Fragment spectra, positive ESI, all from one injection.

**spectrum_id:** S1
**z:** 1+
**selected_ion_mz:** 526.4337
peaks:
60.0441 <5>
88.9761 <4>
89.0607 <100>
89.0946 <2>
133.0863 <54>
151.0978 <10> = C6H15O4+
165.1648 <4> = C12H21+
177.1118 <26>
186.2234 <7>
195.1225 <5> = C8H19O5+
221.1373 <6>
239.1442 <4>
267.1590 <4> = C15H23O4+
327.2040 <44> = C14H31O8+
467.0893 <3>
475.1286 <5>
Result: Likely formula C27H56O8 ([M+NH4]+, ion C27H60NO8+). Retention 17.7 min.
Possible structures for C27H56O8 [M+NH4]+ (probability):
  CCCCCCCCCCCCCOCCOCCOCCOCCOCCOCCOCCO (0.19)
  CCCCCCCCCCCC(C)OCCOCCOCCOCCOCCOCCOCCO (in silico) (0.10)
  other (0.71)

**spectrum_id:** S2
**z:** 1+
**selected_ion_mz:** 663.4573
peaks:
104.1065 <6>
147.1163 <4>
383.1394 <6> = C22H24O4P+
434.9186 <3>
439.2057 <8> = C26H32O4P+
464.3006 <7>
477.4579 <2>
478.3365 <4>
480.3400 <3>
495.2658 <86> = C30H40O4P+
496.2778 <2>
496.3445 <3>
514.1448 <2>
542.3124 <2>
551.3281 <100> = C34H48O4P+
551.5468 <3>
552.3378 <14>
575.4953 <2>
600.5037 <5>
607.3928 <75> = C38H56O4P+ (loss of C4H8)
608.3883 <7>
663.4627 <25> = C42H64O4P+ (precursor)
Result: C42H63O4P, [M+H]+: Tris(2,4-di-tert-butylphenyl)phosphate or an isomer (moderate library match). CC(C)(C)c1ccc(OP(=O)(Oc2ccc(C(C)(C)C)cc2C(C)(C)C)Oc2ccc(C(C)(C)C)cc2C(C)(C)C)c(C(C)(C)C)c1. Compound class: Organic phosphoric acids and derivatives. Retention 17.1 min.

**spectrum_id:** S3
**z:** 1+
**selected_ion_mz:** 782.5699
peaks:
71.0842 <6>
86.0979 <32>
146.9809 <39> = C2H5NaO4P+
184.0734 <81>
186.0810 <6>
467.2546 <3>
478.3326 <3>
527.3244 <2>
528.3629 <4>
551.5062 <5>
577.5201 <16>
578.5377 <4>
599.5035 <46>
600.5091 <3>
600.7103 <3>
625.5111 <2>
669.4485 <3>
723.4971 <42> = C39H73NaO8P+ (loss of C3H9N)
723.8882 <2>
724.4993 <6>
757.5491 <4>
782.5695 <100> = C42H82NNaO8P+ (precursor)
Result: Ion formula C42H82NNaO8P+; adduct and structure open. Likely class: Glycerophospholipids. Retention 17.0 min.

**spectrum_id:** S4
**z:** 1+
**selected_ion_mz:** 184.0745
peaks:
86.0960 <91> = C5H12N+ (loss of H3PO4)
121.1597 <3>
125.0000 <100> = C2H6O4P+ (loss of C3H9N)
166.0611 <12>
184.0741 <60> = C5H15NO4P+ (precursor)
Result: Ion formula C5H15NO4P+; adduct and structure open. Likely class: Organic phosphoric acids and derivatives. Retention 17.4 min.

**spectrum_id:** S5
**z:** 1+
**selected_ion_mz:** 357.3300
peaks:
57.0687 <11>
59.9912 <10> = CH2NS+
85.1029 <3>
116.0538 <11> = C5H10NS+
130.1591 <100> = C8H20N+
172.1182 <18>
173.1175 <2>
357.3300 <3> = C21H45N2S+ (precursor)
Result: Likely formula C21H44N2S ([M+H]+, ion C21H45N2S+). Likely class: Thioureas. Retention 17.5 min.
Possible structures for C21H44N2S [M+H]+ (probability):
  CCCCCCCCCCCCNC(=S)N(CCCC)CCCC (in silico) (0.22)
  other (0.78)

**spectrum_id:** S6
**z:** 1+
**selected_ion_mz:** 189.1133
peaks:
56.9371 <18>
57.0316 <36>
57.0694 <100> = C4H9+
61.0271 <17>
61.0348 <5>
67.0546 <17> = C5H7+
81.0683 <7>
84.9622 <15>
85.0258 <23>
85.0627 <62>
93.0697 <59> = C7H9+ (loss of C2H8O4)
109.0617 <27>
127.0749 <32> = C7H11O2+ (loss of C2H6O2)
153.0901 <41> = C9H13O2+ (loss of 2 H2O)
186.8671 <5>
Result: Likely formula C9H16O4 ([M+H]+, ion C9H17O4+). Retention 17.2 min.
Possible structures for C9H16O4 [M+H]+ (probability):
  1,7-dioxaspiro[5.5]undecane-3,5-diol, OC1COC2(CCCCO2)C(O)C1 (0.10)
  other (0.90)

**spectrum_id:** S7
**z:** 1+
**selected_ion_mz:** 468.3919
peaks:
57.0681 <12>
58.0648 <54>
89.0597 <100>
90.0592 <5>
99.1153 <8>
107.0697 <8> = C4H11O3+
113.1219 <2>
133.0858 <91>
177.1112 <31>
195.1197 <3>
239.1491 <15> = C10H23O6+
240.1542 <9>
280.6913 <3>
283.1744 <55> = C12H27O7+
283.2090 <8>
284.1835 <5>
299.2758 <10>
339.3002 <4>
344.3290 <4>
400.3929 <2>
Result: Ion formula C24H54NO7+; adduct and structure open. Likely class: Organooxygen compounds. Retention 17.3 min.

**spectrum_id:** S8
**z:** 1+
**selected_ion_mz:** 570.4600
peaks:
71.0853 <6> = C5H11+
86.0949 <10>
87.0453 <10> = C4H7O2+
89.0602 <100> = C4H9O2+
91.0749 <6> = C4H11O2+
104.1043 <5>
133.0861 <97> = C6H13O3+
159.1388 <7> = C9H19O2+
167.0901 <2>
177.1136 <44> = C8H17O4+
205.1431 <4>
221.1407 <10>
291.9199 <4>
327.2016 <3>
353.2144 <4>
371.2289 <64> = C16H35O9+
435.8622 <11>
478.2546 <3>
478.3307 <12>
538.4423 <3>
551.4994 <7>
570.4592 <4> = C29H64NO9+ (precursor)
Result: Likely formula C29H60O9 ([M+NH4]+, ion C29H64NO9+). Likely class: Organooxygen compounds. Retention 17.7 min.
Possible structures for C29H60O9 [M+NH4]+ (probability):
  CCCCCCCCCCCC(C)OCCOCCOCCOCCOCCOCCOCCOCCO (0.26)
  CCCCCCCCCCCCCOCCOCCOCCOCCOCCOCCOCCOCCO (0.14)
  CCCCCCCCCCC(CC)OCCOCCOCCOCCOCCOCCOCCOCCO (in silico) (0.04)
  CCCCCCC(CCCCCC)OCCOCCOCCOCCOCCOCCOCCOCCO (in silico) (0.03)
  other (0.53)

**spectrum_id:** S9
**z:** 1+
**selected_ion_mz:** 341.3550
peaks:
57.0692 <16> = C4H9+
74.0964 <5> = C4H12N+
100.0761 <3>
130.1596 <100> = C8H20N+
156.1378 <16> = C9H18NO+
295.1929 <2>
341.3542 <29> = C21H45N2O+ (precursor)
Result: Likely formula C21H44N2O ([M+H]+, ion C21H45N2O+). Likely class: Organic carbonic acids and derivatives. Retention 17.3 min.
Possible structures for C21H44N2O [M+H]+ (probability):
  1,1-dibutyl-3-dodecylurea, CCCCCCCCCCCCNC(=O)N(CCCC)CCCC (0.48)
  other (0.52)

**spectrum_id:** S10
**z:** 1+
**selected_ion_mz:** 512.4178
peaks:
85.1041 <2>
89.0604 <100> = C4H9O2+
89.0953 <2>
133.0852 <73> = C6H13O3+
159.0843 <2>
177.1123 <19> = C8H17O4+
178.1163 <5>
221.1425 <11> = C13H19NO2+•
239.1490 <5> = C10H23O6+
283.1724 <4>
295.1925 <5>
309.1871 <2>
327.2048 <48>
328.1875 <2>
373.8090 <4>
478.3090 <3>
Result: Likely formula C26H54O8 ([M+NH4]+, ion C26H58NO8+). Likely class: Organooxygen compounds. Retention 17.3 min.
Possible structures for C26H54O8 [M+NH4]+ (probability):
  Dodecylheptaglycol, CCCCCCCCCCCCOCCOCCOCCOCCOCCOCCOCCO (0.30)
  CCCCCCCCCCC(C)OCCOCCOCCOCCOCCOCCOCCO (in silico) (0.05)
  other (0.65)

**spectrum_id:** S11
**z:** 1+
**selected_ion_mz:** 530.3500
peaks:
57.0704 <3>
61.0289 <3>
69.0335 <5> = C4H5O+
70.0705 <6>
81.0714 <3>
85.0649 <5> = C5H9O+
97.0641 <4>
115.0382 <4>
115.0750 <4>
127.0708 <3>
129.0543 <5> = C6H9O3+
133.1017 <100> = C10H13+
134.1038 <7>
141.0885 <3>
147.0801 <4> = C10H11O+
149.0947 <14>
153.0905 <7> = C9H13O2+
171.1004 <24>
187.1124 <3>
189.1146 <22> = C12H15NO+•
333.1692 <3>
389.2996 <4>
Result: Ion formula C31H48NO6+; adduct and structure open. Retention 17.1 min.

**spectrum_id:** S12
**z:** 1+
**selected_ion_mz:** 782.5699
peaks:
71.0717 <2>
81.0338 <3>
86.0972 <9> = C5H12N+
97.0649 <9> = C6H9O+
113.0971 <4> = C7H13O+
125.0008 <5>
146.9823 <34> = C2H5NaO4P+
159.0804 <3>
184.0742 <100>
260.0617 <4>
353.2141 <3>
369.3810 <3>
415.2222 <5>
467.2621 <3>
574.2904 <3>
577.5217 <7>
599.4348 <3>
599.5051 <32>
723.4938 <41> = C39H73NaO8P+ (loss of C3H9N)
726.9252 <5>
756.5612 <6>
782.5681 <59> = C42H82NNaO8P+ (precursor)
Result: Ion formula C42H82NNaO8P+; adduct and structure open. Likely class: Glycerophospholipids. Retention 18.1 min.

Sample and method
Organism: Mus musculus
Mass spectrometer: 6545 Q-TOF LC/MS
Study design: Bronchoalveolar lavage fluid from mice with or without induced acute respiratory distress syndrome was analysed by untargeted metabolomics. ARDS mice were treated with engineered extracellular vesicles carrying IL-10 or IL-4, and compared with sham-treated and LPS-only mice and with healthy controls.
Treatment: LPS, no vesicle treatment
Material: bronchoalveolar lavage fluid
Extract: chloroform-methanol-water (1:3:1)
Health: ARDS (acute respiratory distress syndrome)
Latitude and longitude as deposited: 40.00 N, 83.02 W
Data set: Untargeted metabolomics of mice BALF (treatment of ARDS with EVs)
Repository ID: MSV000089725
